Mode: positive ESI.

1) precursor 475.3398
strong (>30%): 207.175 [C14H23O+] 305.247
medium (5-30%): 145.101 [C11H13+] 147.118 149.130 151.112 [C10H15O+] 153.129 157.119 161.131 163.148 167.143 [C11H19O+] 189.163 [C14H21+] 197.111 235.169 [C15H23O2+] 237.114 249.189 263.202 277.252 [C19H33O+] 287.235 [C18H32NaO+] 306.255 473.343
weak (<5%): 223.205 [C15H27O+] 249.146 [C13H22NaO3+] 252.721 259.246 303.225 363.256 473.398
Annotation: Ion formula C27H48NaO5+; adduct and structure open. This ion alone may not settle the call. tR 5.2 min.

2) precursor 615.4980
strong (>30%): 305.248
medium (5-30%): 145.103 147.116 [C11H15+] 149.132 161.130 163.147 171.118 177.162 189.124 207.174 [C14H23O+] 217.146 223.167 235.131 [C14H19O3+] 235.170 [C15H23O2+] 237.149 [C14H21O3+] 241.191 249.149 [C15H21O3+] 255.160 259.242 [C19H31+] 277.252 [C19H33O+] 287.237 [C20H31O+] 303.231 [C20H31O2+] 306.253 339.272 341.227 345.239 361.235 613.444
Annotation: Ion formula C39H67O5+; adduct and structure open. tR 5.6 min.

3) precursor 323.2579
strong (>30%): 147.116 [C11H15+] 151.111 [C10H15O+] 153.126 [C10H17O+] 207.174 [C14H23O+] 305.247
medium (5-30%): 145.100 [C11H13+] 149.094 149.132 154.128 157.101 [C12H13+] 161.132 163.110 163.148 165.127 [C11H17O+] 173.132 [C13H17+] 175.149 177.162 [C13H21+] 179.142 [C12H19O+] 189.164 [C14H21+] 199.134 208.177 217.144 249.183 259.243 [C19H31+ loss of CH2O2 + H2O] 277.253 [C19H33O+ loss of CH2O2] 287.236 [C20H31O+ loss of 2 H2O] 306.251 321.245
Annotation: Ion formula C20H35O3+; adduct and structure open. tR 4.7 min.

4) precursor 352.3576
strong (>30%): 284.295 [C18H38NO+ loss of C5H8]
medium (5-30%): 158.153 [C9H20NO+] 285.301
weak (<5%): 170.153 172.169 242.247
Annotation: Best ion formula, uncertain: C23H46NO+. tR 6.1 min.
Structure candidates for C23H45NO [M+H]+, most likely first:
  0.12 N-cyclopentyloctadecanamide, CCCCCCCCCCCCCCCCCC(=O)NC1CCCC1
  0.88 something else

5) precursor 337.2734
strong (>30%): 151.111 [C10H15O+] 207.174 [C14H23O+] 305.250
medium (5-30%): 145.098 147.115 149.096 [C10H13O+] 149.132 151.148 [C11H19+] 152.113 153.127 [C10H17O+] 161.131 163.146 165.092 165.129 167.144 175.148 [C13H19+] 189.164 [C14H21+] 205.160 208.176 263.200 [C17H27O2+ loss of C4H10O] 277.253 [C19H33O+ loss of C2H4O2] 287.240 306.253
weak (<5%): 159.117 [C12H15+] 179.145 181.157 235.168 278.253
Annotation: Ion formula C21H37O3+; adduct and structure open. tR 4.6 min.
Structure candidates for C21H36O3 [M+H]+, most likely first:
  0.08 methyl 9-(3,4-dimethyl-5-pentylfuran-2-yl)nonanoate, CCCCCc1oc(CCCCCCCCC(=O)OC)c(C)c1C
  0.05 18-oxononadeca-9,11-dien-7-yl acetate, CCCCCCC(CC=CC=CCCCCCC(C)=O)OC(C)=O
  0.87 something else

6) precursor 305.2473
strong (>30%): 147.116 [C11H15+] 149.132 151.111 [C10H15O+] 165.126 [C11H17O+] 305.247
medium (5-30%): 145.099 157.101 [C12H13+] 159.115 161.133 163.148 171.117 173.133 [C13H17+] 175.149 177.163 [C13H21+] 179.142 185.132 189.163 [C14H21+] 199.148 207.174 [C14H23O+ loss of C6H10O] 235.169 [C15H23O2+ loss of C5H10] 249.184 [C16H25O2+ loss of C4H8] 263.201 [C17H27O2+ loss of C3H6] 277.253 [C19H33O+ loss of CO] 287.235 [C20H31O+ loss of H2O]
weak (<5%): 153.126 162.134 167.142 [C11H19O+] 205.155
Annotation: Ion formula C20H33O2+; adduct and structure open. tR 3.6 min.

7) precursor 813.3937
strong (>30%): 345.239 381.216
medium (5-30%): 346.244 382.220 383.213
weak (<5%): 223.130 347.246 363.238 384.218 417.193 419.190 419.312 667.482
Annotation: No annotation. tR 3.8 min.

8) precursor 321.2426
strong (>30%): 151.111 [C10H15O+] 321.242 [C20H33O3+ (precursor)]
medium (5-30%): 145.102 147.117 [C11H15+] 149.095 [C10H13O+] 152.111 153.120 157.099 161.131 163.113 164.118 165.126 [C11H17O+] 166.130 177.126 187.148 [C14H19+] 191.139 205.157 [C14H21O+] 215.147 251.164 [C15H23O3+ loss of C5H10] 287.239 303.232 [C20H31O2+ loss of H2O] 305.247 319.223
Annotation: C20H33O3+; most likely C20H32O3 as [M+H]+. No structure assigned. tR 4.4 min.

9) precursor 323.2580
strong (>30%): 151.111 [C10H15O+] 207.174 [C14H23O+] 305.247
medium (5-30%): 145.101 [C11H13+] 147.116 [C11H15+] 149.132 153.127 [C10H17O+] 161.132 163.148 165.127 [C11H17O+] 179.142 [C12H19O+] 189.163 [C14H21+] 208.177 277.253 [C19H33O+ loss of CH2O2] 306.250
weak (<5%): 148.119 152.115 159.116 167.142 173.131 175.148 [C13H19+] 187.147 193.158 205.159 235.169 [C15H23O2+ loss of C5H12O] 249.183 259.241 287.238
Annotation: Ion formula C20H35O3+; adduct and structure open. tR 3.5 min.

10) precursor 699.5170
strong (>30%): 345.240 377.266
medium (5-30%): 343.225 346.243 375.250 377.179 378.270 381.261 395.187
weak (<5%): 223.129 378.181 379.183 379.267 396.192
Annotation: Unassigned. tR 3.5 min.

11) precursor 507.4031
strong (>30%): 305.247
medium (5-30%): 147.116 [C11H15+] 149.132 151.111 [C10H15O+] 161.132 163.147 165.128 [C11H17O+] 167.141 235.169 [C15H23O2+] 277.253 [C19H33O+] 287.238 306.250 507.404 [C31H55O5+ (precursor)]
weak (<5%): 145.101 153.126 163.113 173.131 175.148 177.164 [C13H21+] 187.149 189.165 205.158 207.145 207.173 [C14H23O+] 249.184 278.255 288.237 505.389
Annotation: Best ion formula, uncertain: C31H55O5+. tR 5.8 min.

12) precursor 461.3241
strong (>30%): 263.161 [C14H24NaO3+] 461.324 [C26H46NaO5+ (precursor)]
medium (5-30%): 153.128 [C10H17O+] 249.149 [C15H21O3+] 264.164 361.235 [C20H34NaO4+]
weak (<5%): 145.101 147.116 149.137 154.130 163.146 173.130 183.098 187.150 207.175 [C14H23O+] 221.153 [C14H21O2+] 250.148 251.129 289.176 297.178 305.248 362.241 459.331
Annotation: Ion formula C26H46NaO5+; adduct and structure open. Class: Fatty Acyls. This ion alone may not settle the call. tR 4.9 min.

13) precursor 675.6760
strong (>30%): 338.341 [C22H44NO+]
medium (5-30%): 149.131 163.147 303.304 [C22H39+] 321.315 [C22H41O+] 322.317 337.252 339.345 355.262 623.503
weak (<5%): 153.128 156.139 170.153 184.170 191.178 198.184 212.199 226.216 240.232 254.249 268.266 282.279 304.307 305.247 319.237 321.245 345.238 624.507
Annotation: Ion formula C44H87N2O2+; adduct and structure open. Class: Fatty Acyls. tR 5.8 min.

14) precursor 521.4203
strong (>30%): 149.133 195.138 [C12H19O2+] 207.174 [C14H23O+] 289.252 [C20H33O+] 291.268 [C20H35O+] 305.248 449.323 503.411 [C32H55O4+ loss of H2O]
medium (5-30%): 147.116 [C11H15+] 153.126 159.117 [C12H15+] 161.132 163.147 177.127 [C12H17O+] 182.154 200.166 205.160 208.178 213.149 [C12H21O3+] 239.160 263.241 306.249 363.250 485.400 485.435 518.385 519.396 521.420 [C32H57O5+ (precursor)]
Annotation: Ion formula C32H57O5+; adduct and structure open. tR 5.9 min.

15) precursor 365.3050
strong (>30%): 207.174 [C14H23O+] 305.248
medium (5-30%): 147.115 149.132 151.111 [C10H15O+] 161.131 165.127 [C11H17O+] 189.163 [C14H21+] 208.176 235.171 277.252 [C19H33O+ loss of C4H8O2] 306.250
weak (<5%): 145.102 153.127 [C10H17O+] 163.147 173.135 175.149 177.162 187.146 191.140 249.187 263.200 278.258 287.236 323.258
Annotation: C23H41O3+; most likely C23H40O3 as [M+H]+. No structure assigned. tR 5.2 min.

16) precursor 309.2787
strong (>30%): 147.116 [C11H15+] 149.132 151.110 161.132 175.148 189.163 273.258 [C20H33+ loss of 2 H2O]
medium (5-30%): 148.119 150.134 151.148 [C11H19+] 153.125 162.136 163.147 165.126 [C11H17O+] 165.162 167.143 [C11H19O+] 176.152 177.164 [C13H21+] 179.142 [C12H19O+] 191.179 [C14H23+] 193.157 195.174 [C13H23O+] 203.180 207.175 [C14H23O+] 217.194 249.256 [C18H33+ loss of C2H4O2] 274.258 291.268 [C20H35O+ loss of H2O]
Annotation: Ion formula C20H37O2+; adduct and structure open. Class: Fatty Acyls. tR 5.0 min.

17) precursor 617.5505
strong (>30%): 147.116 [C11H15+] 161.132 273.257 [C20H33+] 291.268 [C20H35O+] 617.550 [C40H73O4+ (precursor)]
medium (5-30%): 149.132 151.111 [C10H15O+] 151.148 [C11H19+] 153.127 [C10H17O+] 163.148 165.127 [C11H17O+] 175.148 [C13H19+] 177.163 [C13H21+] 179.143 [C12H19O+] 189.164 [C14H21+] 191.179 [C14H23+] 193.158 [C13H21O+] 195.173 [C13H23O+] 203.178 [C15H23+] 207.174 [C14H23O+] 207.210 [C15H27+] 209.189 [C14H25O+] 217.194 [C16H25+] 221.189 [C15H25O+] 274.261 292.272 599.540 [C40H71O3+ loss of H2O] 600.543
Annotation: Ion formula C40H73O4+; adduct and structure open. Class: Fatty Acyls. tR 5.0 min.

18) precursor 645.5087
strong (>30%): 207.174 [C14H23O+] 305.248 345.239
medium (5-30%): 149.132 153.127 [C10H17O+] 189.164 [C14H21+] 208.178 217.144 277.254 287.236 [C20H31O+] 306.250 321.240 323.146 323.258 [C20H35O3+] 346.243
weak (<5%): 145.101 [C11H13+] 147.118 [C11H15+] 151.112 161.132 163.147 165.127 199.135 288.242 307.251 322.243 324.260 347.248 355.264 [C24H35O2+]
Annotation: Ion formula C40H69O6+; adduct and structure open. tR 3.4 min.

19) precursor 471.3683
strong (>30%): 153.127 [C10H17O+] 217.143 [C11H21O4+]
medium (5-30%): 145.100 149.133 154.130 163.112 165.125 181.122 [C11H17O2+] 199.133 [C11H19O3+] 219.211 [C16H27+] 237.221 [C16H29O+] 263.161 417.328
weak (<5%): 147.113 161.131 163.073 163.147 181.158 182.127 200.140 218.148 220.214 255.237 305.249 341.150 341.222 375.238 435.348
Annotation: C27H51O6+; most likely C27H50O6 as [M+H]+. No structure assigned. Class: Fatty Acyls. tR 4.4 min.

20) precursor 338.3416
strong (>30%): 149.132 303.304 [C22H39+ loss of H2O + NH3] 338.342 [C22H44NO+ (precursor)]
medium (5-30%): 153.126 [C10H17O+] 156.138 [C9H18NO+] 163.148 167.143 [C11H19O+] 170.154 [C10H20NO+] 177.163 [C13H21+] 181.159 [C12H21O+] 184.168 191.179 195.175 [C13H23O+] 198.186 [C12H24NO+] 209.188 212.200 [C13H26NO+] 219.211 226.216 [C14H28NO+] 233.225 240.232 [C15H30NO+ loss of C7H14] 247.242 254.247 282.281 296.295 296.331 304.309 321.315 [C22H41O+ loss of NH3] 322.318
Annotation: Tentative: FA 22:1 amide (C22H43NO, [M+H]+). Compound class: fatty acid amide. tR 5.7 min.

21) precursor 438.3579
strong (>30%): 322.274 [C20H36NO2+]
medium (5-30%): 236.165 [C14H22NO2+] 287.236 304.263 [C20H34NO+] 305.248 323.276 364.285 [C22H38NO3+ loss of C4H10O]
weak (<5%): 147.117 149.131 154.122 161.133 163.148 182.154 254.174 302.249 306.249 320.258 [C20H34NO2+] 321.243 324.280 346.272 365.286 438.357 [C26H48NO4+ (precursor)]
Annotation: Ion formula C26H48NO4+; adduct and structure open. tR 4.7 min.

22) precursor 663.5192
strong (>30%): 337.252 [C24H33O+] 609.487 [C40H65O4+ loss of 3 H2O] 610.490
medium (5-30%): 145.103 147.114 159.117 [C12H15+] 211.148 [C16H19+] 213.163 [C16H21+] 227.143 [C16H19O+] 227.177 319.240 [C24H31+] 320.246 321.243 335.239 338.256 355.263 [C24H35O2+] 591.475 [C40H63O3+ loss of H8O4] 592.480 611.494 627.497 [C40H67O5+ loss of 2 H2O]
weak (<5%): 161.133 209.133 [C16H17+] 245.151 277.194 [C21H25+] 295.209 305.249 501.393 [C32H53O4+] 628.499
Annotation: C40H71O7+; most likely C40H70O7 as [M+H]+. No structure assigned. Class: Steroids and steroid derivatives. tR 4.9 min.
Structure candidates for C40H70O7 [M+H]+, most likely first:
  0.11 CC(CCC(=O)O)C1CCC2C3C(O)CC4CC(O)CC(CCCCCCCCCCCCCCCC(=O)O)C4(C)C3CC(O)C12C
  0.09 CC(CCC(=O)OCCCCCCCCCCCCCCCC(=O)O)C1CCC2C3C(O)CC4CC(O)CCC4(C)C3CC(O)C12C (in silico)
  0.80 something else

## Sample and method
Mass spectrometer: maXis
Run details: method: LC-MS/MS, maXis Q-ToF, positive mode; run type: standard; material: synthetic acyl ester mixture with fatty acid C20:2
Project: Synthetic mixtures of acyl esters
Tags: acyl esters, lipid
